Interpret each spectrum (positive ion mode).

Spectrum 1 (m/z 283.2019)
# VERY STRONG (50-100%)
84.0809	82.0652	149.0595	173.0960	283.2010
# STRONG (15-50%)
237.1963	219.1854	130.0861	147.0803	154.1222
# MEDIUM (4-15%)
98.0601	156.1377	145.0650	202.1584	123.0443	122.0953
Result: Composition C15H27N2O3+; not identified further. Likely class: Carboxylic acids and derivatives. Estimated probability 0.96. It comes off at 218 s.
Annotated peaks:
82.0652 = C5H8N+
84.0809 = C5H10N+
98.0601 = C5H8NO+
123.0443 = C7H7O2+
130.0861 = C6H12NO2+
145.0650 = C10H9O+
147.0803 = C10H11O+
149.0595 = C9H9O2+
154.1222 = C9H16NO+
156.1377 = C9H18NO+
173.0960 = C12H13O+
202.1584 = C14H20N+ loss of CH7NO3
219.1854 = C14H23N2+ loss of CH2O2 + H2O
237.1963 = C14H25N2O+ loss of CH2O2
283.2010 = precursor

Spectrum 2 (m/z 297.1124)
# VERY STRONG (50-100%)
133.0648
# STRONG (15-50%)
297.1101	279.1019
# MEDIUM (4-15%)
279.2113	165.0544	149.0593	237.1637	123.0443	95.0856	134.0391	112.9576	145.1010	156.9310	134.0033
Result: Composition C18H17O4+; not identified further. Estimated probability 1.00. It comes off at 219 s.
Annotated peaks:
95.0856 = C7H11+
123.0443 = C7H7O2+
133.0648 = C9H9O+
145.1010 = C11H13+
149.0593 = C9H9O2+
165.0544 = C9H9O3+
279.1019 = C18H15O3+ loss of H2O
297.1101 = precursor

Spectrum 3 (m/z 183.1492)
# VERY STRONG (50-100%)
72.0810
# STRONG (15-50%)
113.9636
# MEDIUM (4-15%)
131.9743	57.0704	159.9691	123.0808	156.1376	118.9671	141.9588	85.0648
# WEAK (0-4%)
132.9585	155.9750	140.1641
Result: Ion C10H19N2O+, likely [M+H]+ of C10H18N2O; structure open. Estimated probability 0.96. It comes off at 204 s.
Annotated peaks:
57.0704 = C4H9+
72.0810 = C4H10N+
85.0648 = C5H9O+ loss of C5H10N2
123.0808 = C8H11O+ loss of C2H8N2
156.1376 = C9H18NO+ loss of HCN

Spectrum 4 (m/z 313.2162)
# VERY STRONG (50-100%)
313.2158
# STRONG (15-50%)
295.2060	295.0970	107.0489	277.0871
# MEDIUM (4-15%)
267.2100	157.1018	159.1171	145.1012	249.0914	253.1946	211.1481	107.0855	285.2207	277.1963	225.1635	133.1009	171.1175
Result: Composition C21H29O2+; not identified further. Estimated probability 1.00. It comes off at 217 s.
Annotated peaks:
107.0489 = C7H7O+
107.0855 = C8H11+
133.1009 = C10H13+
145.1012 = C11H13+
157.1018 = C12H13+
159.1171 = C12H15+
171.1175 = C13H15+
211.1481 = C16H19+
225.1635 = C17H21+ loss of C4H8O2
253.1946 = C19H25+ loss of C2H4O2
267.2100 = C20H27+ loss of CH2O2
285.2207 = C20H29O+ loss of CO
295.2060 = C21H27O+ loss of H2O
313.2158 = precursor
Candidates, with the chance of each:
Alfadolone, CC12CC(=O)C3C(CCC4CC(O)CCC43C)C1CCC2C(=O)CO as [M+H-2H2O]+, p=8%
Bezisterim, C#CC1(O)CCC2C3C(O)C=C4CC(O)CCC4(C)C3CCC21C as [M+H-H2O]+, p=8%
Dehydroepiandrosterone acetate, CC(=O)OC1CCC2(C)C(=CCC3C4CCC(=O)C4(C)CCC32)C1 as [M+H-H2O]+, p=6%
11alpha,12alpha-Epoxy-5beta-pregnane-3,20-dione, CC(=O)C1CCC2C3CCC4CC(=O)CCC4(C)C3C3OC3C12C as [M+H-H2O]+, p=5%
CC12CCC3C(CCC4CC(CC(=O)O)=CCC43C)C1CCC2=O as [M+H-H2O]+, p=4%
none of these, p=69%

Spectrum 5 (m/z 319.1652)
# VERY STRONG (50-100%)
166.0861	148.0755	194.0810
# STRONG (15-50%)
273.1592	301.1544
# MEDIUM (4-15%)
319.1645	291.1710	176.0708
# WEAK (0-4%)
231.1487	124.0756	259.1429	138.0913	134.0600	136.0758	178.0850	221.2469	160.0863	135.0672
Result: Ion C17H23N2O4+, likely [M+H]+ of C17H22N2O4; structure open. Estimated probability 0.95. It comes off at 213 s.
Annotated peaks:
148.0755 = C9H10NO+
166.0861 = C9H12NO2+
176.0708 = C10H10NO2+
194.0810 = C10H12NO3+
273.1592 = C16H21N2O2+ loss of CH2O2
291.1710 = C16H23N2O3+ loss of CO
301.1544 = C17H21N2O3+ loss of H2O
319.1645 = precursor

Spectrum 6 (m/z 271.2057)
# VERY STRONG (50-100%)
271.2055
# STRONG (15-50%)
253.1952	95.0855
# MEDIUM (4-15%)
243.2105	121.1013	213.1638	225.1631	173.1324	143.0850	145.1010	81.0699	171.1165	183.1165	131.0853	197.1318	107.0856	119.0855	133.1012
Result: Composition C19H27O+; not identified further. Estimated probability 1.00. It comes off at 180 s.
Annotated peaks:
81.0699 = C6H9+
95.0855 = C7H11+
107.0856 = C8H11+
119.0855 = C9H11+
131.0853 = C10H11+
133.1012 = C10H13+
143.0850 = C11H11+
145.1010 = C11H13+
171.1165 = C13H15+
173.1324 = C13H17+ loss of C6H10O
183.1165 = C14H15+ loss of C5H12O
197.1318 = C15H17+ loss of C4H10O
213.1638 = C16H21+ loss of C3H6O
225.1631 = C17H21+ loss of C2H6O
243.2105 = C18H27+ loss of CO
253.1952 = C19H25+ loss of H2O
271.2055 = precursor

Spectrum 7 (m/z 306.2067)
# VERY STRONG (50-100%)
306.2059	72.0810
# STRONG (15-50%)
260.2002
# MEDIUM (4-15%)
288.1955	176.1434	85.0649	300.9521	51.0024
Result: Best ion formula, uncertain: C18H28NO3+. Estimated probability 0.71. It comes off at 205 s.
Annotated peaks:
72.0810 = C4H10N+
85.0649 = C5H9O+
176.1434 = C12H18N+
260.2002 = C17H26NO+ loss of CH2O2
288.1955 = C18H26NO2+ loss of H2O
306.2059 = precursor

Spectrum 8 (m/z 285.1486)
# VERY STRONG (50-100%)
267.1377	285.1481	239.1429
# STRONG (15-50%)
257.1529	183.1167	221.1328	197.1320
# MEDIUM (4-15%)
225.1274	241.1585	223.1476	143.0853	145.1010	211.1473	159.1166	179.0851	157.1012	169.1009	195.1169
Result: Composition C18H21O3+; not identified further. Estimated probability 1.00. It comes off at 181 s.
Annotated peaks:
143.0853 = C11H11+
145.1010 = C11H13+
157.1012 = C12H13+
159.1166 = C12H15+
169.1009 = C13H13+
179.0851 = C14H11+
183.1167 = C14H15+
195.1169 = C15H15+ loss of C3H6O3
197.1320 = C15H17+ loss of C3H4O3
211.1473 = C16H19+ loss of C2H2O3
221.1328 = C17H17+ loss of CH2O2 + H2O
223.1476 = C17H19+ loss of CH2O3
225.1274 = C16H17O+ loss of C2H4O2
239.1429 = C17H19O+ loss of CH2O2
241.1585 = C17H21O+ loss of CO2
257.1529 = C17H21O2+ loss of CO
267.1377 = C18H19O2+ loss of H2O
285.1481 = precursor

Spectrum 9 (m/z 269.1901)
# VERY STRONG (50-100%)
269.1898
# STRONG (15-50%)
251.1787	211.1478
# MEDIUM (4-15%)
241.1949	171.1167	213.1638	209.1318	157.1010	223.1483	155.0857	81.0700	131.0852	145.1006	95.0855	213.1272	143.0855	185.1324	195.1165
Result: Composition C19H25O+; not identified further. Estimated probability 1.00. It comes off at 184 s.
Annotated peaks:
81.0700 = C6H9+
95.0855 = C7H11+
131.0852 = C10H11+
143.0855 = C11H11+
145.1006 = C11H13+
155.0857 = C12H11+
157.1010 = C12H13+
171.1167 = C13H15+ loss of C6H10O
185.1324 = C14H17+ loss of C5H8O
195.1165 = C15H15+ loss of C4H10O
209.1318 = C16H17+ loss of C3H8O
211.1478 = C16H19+ loss of C3H6O
213.1272 = C15H17O+ loss of C4H8
213.1638 = C16H21+ loss of C3H4O
223.1483 = C17H19+ loss of C2H6O
241.1949 = C18H25+ loss of CO
251.1787 = C19H23+ loss of H2O
269.1898 = precursor

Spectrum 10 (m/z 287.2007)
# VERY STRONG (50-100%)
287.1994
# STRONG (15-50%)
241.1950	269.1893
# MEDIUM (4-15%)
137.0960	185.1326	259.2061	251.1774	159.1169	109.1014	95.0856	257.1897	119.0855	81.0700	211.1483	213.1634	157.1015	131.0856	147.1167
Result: Composition C19H27O2+; not identified further. Estimated probability 0.99. It comes off at 184 s.
Annotated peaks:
81.0700 = C6H9+
95.0856 = C7H11+
109.1014 = C8H13+
119.0855 = C9H11+
131.0856 = C10H11+
137.0960 = C9H13O+
147.1167 = C11H15+
157.1015 = C12H13+
159.1169 = C12H15+
185.1326 = C14H17+
211.1483 = C16H19+ loss of C3H8O2
213.1634 = C16H21+ loss of C3H6O2
241.1950 = C18H25+ loss of CH2O2
257.1897 = C18H25O+ loss of CH2O
259.2061 = C18H27O+ loss of CO
269.1893 = C19H25O+ loss of H2O
287.1994 = precursor

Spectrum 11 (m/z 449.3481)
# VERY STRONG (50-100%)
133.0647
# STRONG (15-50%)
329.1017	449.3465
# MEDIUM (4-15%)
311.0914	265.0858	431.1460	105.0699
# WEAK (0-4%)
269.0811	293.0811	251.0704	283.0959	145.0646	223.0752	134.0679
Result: Not annotated. It comes off at 214 s.

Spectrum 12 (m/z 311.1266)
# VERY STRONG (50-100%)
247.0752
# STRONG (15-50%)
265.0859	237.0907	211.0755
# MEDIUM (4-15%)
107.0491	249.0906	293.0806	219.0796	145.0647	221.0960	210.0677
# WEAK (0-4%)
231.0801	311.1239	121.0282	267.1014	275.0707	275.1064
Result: Composition C19H19O4+; not identified further. Estimated probability 0.99. It comes off at 195 s.
Annotated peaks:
107.0491 = C7H7O+
145.0647 = C10H9O+
211.0755 = C14H11O2+
219.0796 = C16H11O+ loss of C3H8O3
221.0960 = C16H13O+ loss of C3H6O3
237.0907 = C16H13O2+ loss of C3H6O2
247.0752 = C17H11O2+ loss of C2H8O2
249.0906 = C17H13O2+ loss of C2H6O2
265.0859 = C17H13O3+ loss of C2H6O
311.1239 = precursor
Candidates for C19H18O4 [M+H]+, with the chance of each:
CCOC(=O)C=Cc1ccc(C=Cc2ccc(O)c(O)c2)cc1, p=25%
O=C1Cc2ccc(O)c(c2)-c2cc(ccc2O)CCCC2OC12, p=4%
none of these, p=71%

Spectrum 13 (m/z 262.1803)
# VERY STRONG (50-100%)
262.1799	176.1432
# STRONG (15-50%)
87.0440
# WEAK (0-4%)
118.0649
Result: Composition C16H24NO2+; not identified further. Estimated probability 0.99. It comes off at 204 s.
Annotated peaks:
87.0440 = C4H7O2+
176.1432 = C12H18N+ loss of C4H6O2
262.1799 = precursor

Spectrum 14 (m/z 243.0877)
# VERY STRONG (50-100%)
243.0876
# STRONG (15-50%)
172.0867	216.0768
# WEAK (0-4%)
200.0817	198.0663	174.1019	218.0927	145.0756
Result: [M+H]+ of C12H10N4O2: lumichrome, Cc1cc2nc3[nH]c(=O)[nH]c(=O)c3nc2cc1C. Estimated probability 0.95. It comes off at 197 s.
Annotated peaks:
172.0867 = C10H10N3+ loss of C2HNO2
198.0663 = C11H8N3O+ loss of CH3NO
200.0817 = C11H10N3O+ loss of HNCO
216.0768 = C11H10N3O2+ loss of HCN
243.0876 = precursor
Candidates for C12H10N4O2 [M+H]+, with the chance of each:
lumichrome, Cc1cc2nc3[nH]c(=O)[nH]c(=O)c3nc2cc1C, p=95%
none of these, p=5%

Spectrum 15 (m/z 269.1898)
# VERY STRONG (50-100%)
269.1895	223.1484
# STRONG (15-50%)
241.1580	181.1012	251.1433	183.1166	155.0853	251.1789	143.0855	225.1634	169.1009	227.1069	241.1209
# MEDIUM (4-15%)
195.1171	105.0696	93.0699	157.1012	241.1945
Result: Composition C19H25O+; not identified further. Estimated probability 1.00. It comes off at 228 s.
Annotated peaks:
93.0699 = C7H9+
105.0696 = C8H9+
143.0855 = C11H11+
155.0853 = C12H11+
157.1012 = C12H13+
169.1009 = C13H13+
181.1012 = C14H13+ loss of C5H12O
183.1166 = C14H15+ loss of C5H10O
195.1171 = C15H15+ loss of C4H10O
223.1484 = C17H19+ loss of C2H6O
225.1634 = C17H21+ loss of C2H4O
241.1580 = C17H21O+ loss of C2H4
241.1945 = C18H25+ loss of CO
251.1789 = C19H23+ loss of H2O
269.1895 = precursor

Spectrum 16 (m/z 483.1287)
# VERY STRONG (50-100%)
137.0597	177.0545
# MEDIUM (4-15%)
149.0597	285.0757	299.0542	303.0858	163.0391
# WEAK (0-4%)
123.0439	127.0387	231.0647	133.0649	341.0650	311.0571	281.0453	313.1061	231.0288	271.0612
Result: Ion C25H23O10+, likely [M+H]+ of C25H22O10; structure open. Estimated probability 0.96. It comes off at 199 s.
Annotated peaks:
137.0597 = C8H9O2+
149.0597 = C9H9O2+
163.0391 = C9H7O3+
177.0545 = C10H9O3+
285.0757 = C16H13O5+
299.0542 = C16H11O6+
303.0858 = C16H15O6+

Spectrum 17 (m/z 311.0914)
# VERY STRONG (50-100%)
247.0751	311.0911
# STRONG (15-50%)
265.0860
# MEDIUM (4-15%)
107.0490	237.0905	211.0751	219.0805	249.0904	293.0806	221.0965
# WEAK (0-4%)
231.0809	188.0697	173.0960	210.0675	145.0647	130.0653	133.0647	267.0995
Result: Ion C18H15O5+, likely [M+H]+ of C18H14O5; structure open. Estimated probability 0.96. It comes off at 193 s.
Annotated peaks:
107.0490 = C7H7O+
211.0751 = C14H11O2+
219.0805 = C16H11O+ loss of C2H4O4
221.0965 = C16H13O+ loss of C2H2O4
237.0905 = C16H13O2+ loss of C2H2O3
247.0751 = C17H11O2+ loss of CH2O2 + H2O
249.0904 = C17H13O2+ loss of CH2O3
265.0860 = C17H13O3+ loss of CH2O2
293.0806 = C18H13O4+ loss of H2O
311.0911 = precursor

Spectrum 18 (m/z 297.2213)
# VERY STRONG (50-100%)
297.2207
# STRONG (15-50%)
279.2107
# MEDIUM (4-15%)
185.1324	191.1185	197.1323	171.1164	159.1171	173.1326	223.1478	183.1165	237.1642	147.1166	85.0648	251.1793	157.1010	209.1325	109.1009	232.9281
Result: Composition C21H29O+; not identified further. Estimated probability 0.98. It comes off at 210 s.
Annotated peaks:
85.0648 = C5H9O+
109.1009 = C8H13+
147.1166 = C11H15+
157.1010 = C12H13+
159.1171 = C12H15+
171.1164 = C13H15+
173.1326 = C13H17+
183.1165 = C14H15+
185.1324 = C14H17+
197.1323 = C15H17+
209.1325 = C16H17+ loss of C5H12O
223.1478 = C17H19+ loss of C4H10O
237.1642 = C18H21+ loss of C3H8O
251.1793 = C19H23+ loss of C2H6O
279.2107 = C21H27+ loss of H2O
297.2207 = precursor
Candidates, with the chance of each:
CC(=O)C1CCC2C3=CC=C4C=CCCC4(C)C3CCC12C as [M+H]+, p=22%
7-Dehydropregnenolone, CC(=O)C1CCC2C3=CC=C4CC(O)CCC4(C)C3CCC12C as [M+H-H2O]+, p=21%
none of these, p=57%

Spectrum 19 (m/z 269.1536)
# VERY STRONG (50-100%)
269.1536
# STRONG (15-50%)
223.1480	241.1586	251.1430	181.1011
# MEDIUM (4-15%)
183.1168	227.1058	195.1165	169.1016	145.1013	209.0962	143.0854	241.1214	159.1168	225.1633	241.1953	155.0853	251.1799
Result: Composition C18H21O2+; not identified further. Estimated probability 1.00. It comes off at 227 s.
Annotated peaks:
143.0854 = C11H11+
145.1013 = C11H13+
155.0853 = C12H11+
159.1168 = C12H15+
169.1016 = C13H13+
181.1011 = C14H13+ loss of C4H8O2
183.1168 = C14H15+ loss of C4H6O2
195.1165 = C15H15+ loss of C3H6O2
209.0962 = C15H13O+ loss of C3H8O
223.1480 = C17H19+ loss of CH2O2
225.1633 = C17H21+ loss of CO2
227.1058 = C15H15O2+ loss of C3H6
241.1214 = C16H17O2+ loss of C2H4
241.1586 = C17H21O+ loss of CO
251.1430 = C18H19O+ loss of H2O
269.1536 = precursor

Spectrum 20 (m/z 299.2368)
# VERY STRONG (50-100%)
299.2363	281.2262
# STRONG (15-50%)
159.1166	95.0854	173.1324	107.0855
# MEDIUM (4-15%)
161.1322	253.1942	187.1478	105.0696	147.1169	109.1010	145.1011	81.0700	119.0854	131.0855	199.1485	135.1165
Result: Composition C21H31O+; not identified further. Likely class: Steroids and steroid derivatives. Estimated probability 1.00. It comes off at 233 s.
Annotated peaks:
81.0700 = C6H9+
95.0854 = C7H11+
105.0696 = C8H9+
107.0855 = C8H11+
109.1010 = C8H13+
119.0854 = C9H11+
131.0855 = C10H11+
145.1011 = C11H13+
147.1169 = C11H15+
159.1166 = C12H15+
161.1322 = C12H17+
173.1324 = C13H17+
187.1478 = C14H19+
199.1485 = C15H19+
253.1942 = C19H25+ loss of C2H6O
281.2262 = C21H29+ loss of H2O
299.2363 = precursor

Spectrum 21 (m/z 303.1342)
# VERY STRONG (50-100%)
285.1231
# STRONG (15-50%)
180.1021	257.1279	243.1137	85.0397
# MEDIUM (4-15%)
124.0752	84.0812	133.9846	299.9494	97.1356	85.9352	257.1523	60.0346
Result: Best ion formula, uncertain: C16H19N2O4+. Estimated probability 0.53. It comes off at 195 s.
Annotated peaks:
84.0812 = C5H10N+
85.0397 = C3H5N2O+
124.0752 = C7H10NO+
180.1021 = C10H14NO2+
257.1279 = C15H17N2O2+ loss of CH2O2
285.1231 = C16H17N2O3+ loss of H2O

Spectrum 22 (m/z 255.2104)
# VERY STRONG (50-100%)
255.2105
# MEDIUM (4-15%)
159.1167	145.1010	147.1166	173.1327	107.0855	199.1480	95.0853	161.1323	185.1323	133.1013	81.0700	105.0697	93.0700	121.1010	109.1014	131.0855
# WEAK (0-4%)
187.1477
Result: Composition C19H27+; not identified further. Likely class: Steroids and steroid derivatives. Estimated probability 1.00. It comes off at 233 s.
Annotated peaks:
81.0700 = C6H9+
93.0700 = C7H9+
95.0853 = C7H11+
105.0697 = C8H9+
107.0855 = C8H11+
109.1014 = C8H13+
131.0855 = C10H11+
133.1013 = C10H13+
145.1010 = C11H13+
147.1166 = C11H15+
159.1167 = C12H15+ loss of C7H12
161.1323 = C12H17+ loss of C7H10
173.1327 = C13H17+ loss of C6H10
185.1323 = C14H17+ loss of C5H10
187.1477 = C14H19+ loss of C5H8
199.1480 = C15H19+ loss of C4H8
255.2105 = precursor

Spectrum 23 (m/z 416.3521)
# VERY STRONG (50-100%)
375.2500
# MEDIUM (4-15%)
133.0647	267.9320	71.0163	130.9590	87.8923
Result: No confident match or formula. It comes off at 231 s.

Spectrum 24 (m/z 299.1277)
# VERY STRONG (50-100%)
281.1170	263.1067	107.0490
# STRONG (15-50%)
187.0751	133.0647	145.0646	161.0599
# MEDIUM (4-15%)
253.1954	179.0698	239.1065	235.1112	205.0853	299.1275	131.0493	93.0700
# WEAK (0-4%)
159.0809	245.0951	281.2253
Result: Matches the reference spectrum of Enterolactone. Formula C18H18O4, ion [M+H]+, structure O=C1OCC(Cc2cccc(O)c2)C1Cc1cccc(O)c1. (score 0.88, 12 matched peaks). It comes off at 198 s.
Annotated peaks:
107.0490 = C7H7O+ from *Cc1cccc(O)c1
133.0647 = C9H9O+
145.0646 = C10H9O+
159.0809 = C11H11O+
161.0599 = C10H9O2+
179.0698 = C10H11O3+
187.0751 = C12H11O2+
205.0853 = C12H13O3+ loss of C6H6O
235.1112 = C17H15O+ loss of CH2O2 + H2O
239.1065 = C16H15O2+ loss of C2H4O2
263.1067 = C18H15O2+ loss of 2 H2O
281.1170 = C18H17O3+ loss of H2O
299.1275 = precursor

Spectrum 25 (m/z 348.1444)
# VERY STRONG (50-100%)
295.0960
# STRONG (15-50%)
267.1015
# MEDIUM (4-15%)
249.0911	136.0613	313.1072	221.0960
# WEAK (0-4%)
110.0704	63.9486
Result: Ion C18H22NO6+, likely [M+NH4]+ of C18H18O6; structure open. Estimated probability 0.97. It comes off at 207 s.
Annotated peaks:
221.0960 = C16H13O+
249.0911 = C17H13O2+ loss of CH9NO4
267.1015 = C17H15O3+ loss of CH7NO3
295.0960 = C18H15O4+ loss of 2 H2O + NH3
313.1072 = C18H17O5+ loss of H2O + NH3

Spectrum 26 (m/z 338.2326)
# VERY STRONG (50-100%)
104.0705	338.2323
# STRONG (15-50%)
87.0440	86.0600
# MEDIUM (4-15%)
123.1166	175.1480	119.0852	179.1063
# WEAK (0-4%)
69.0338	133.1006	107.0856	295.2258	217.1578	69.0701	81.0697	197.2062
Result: Composition C19H32NO4+; not identified further. Estimated probability 0.94. It comes off at 199 s.
Annotated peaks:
86.0600 = C4H8NO+
87.0440 = C4H7O2+
104.0705 = C4H10NO2+
119.0852 = C9H11+
123.1166 = C9H15+
175.1480 = C13H19+
179.1063 = C11H15O2+
338.2323 = precursor

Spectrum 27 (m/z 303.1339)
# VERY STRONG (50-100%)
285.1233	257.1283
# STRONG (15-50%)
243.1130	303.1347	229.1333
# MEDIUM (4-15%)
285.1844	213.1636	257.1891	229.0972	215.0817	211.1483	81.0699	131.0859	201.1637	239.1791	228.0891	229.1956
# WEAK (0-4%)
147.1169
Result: Composition C16H19N2O4+; not identified further. Estimated probability 1.00. It comes off at 218 s.
Annotated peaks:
81.0699 = C6H9+
131.0859 = C10H11+
215.0817 = C12H11N2O2+ loss of C4H8O2
229.0972 = C13H13N2O2+ loss of C3H6O2
229.1333 = C14H17N2O+ loss of C2H2O3
243.1130 = C14H15N2O2+ loss of C2H4O2
257.1283 = C15H17N2O2+ loss of CH2O2
285.1233 = C16H17N2O3+ loss of H2O
303.1347 = precursor

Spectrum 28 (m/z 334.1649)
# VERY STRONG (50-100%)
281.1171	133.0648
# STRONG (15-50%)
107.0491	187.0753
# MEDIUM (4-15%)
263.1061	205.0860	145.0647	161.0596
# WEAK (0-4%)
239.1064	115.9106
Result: Composition C18H24NO5+; not identified further. Estimated probability 1.00. It comes off at 198 s.
Annotated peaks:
107.0491 = C7H7O+
133.0648 = C9H9O+
145.0647 = C10H9O+
161.0596 = C10H9O2+
187.0753 = C12H11O2+
205.0860 = C12H13O3+
263.1061 = C18H15O2+ loss of H9NO3
281.1171 = C18H17O3+ loss of 2 H2O + NH3

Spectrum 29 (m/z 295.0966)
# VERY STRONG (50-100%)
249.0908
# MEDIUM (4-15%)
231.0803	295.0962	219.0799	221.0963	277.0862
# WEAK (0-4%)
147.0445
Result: Composition C18H15O4+; not identified further. Estimated probability 1.00. It comes off at 202 s.
Annotated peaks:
219.0799 = C16H11O+ loss of C2H4O3
221.0963 = C16H13O+ loss of C2H2O3
231.0803 = C17H11O+ loss of CH2O2 + H2O
249.0908 = C17H13O2+ loss of CH2O2
277.0862 = C18H13O3+ loss of H2O
295.0962 = precursor

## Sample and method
Source given for the study: environmental samples
MS platform: Q Exactive
Method: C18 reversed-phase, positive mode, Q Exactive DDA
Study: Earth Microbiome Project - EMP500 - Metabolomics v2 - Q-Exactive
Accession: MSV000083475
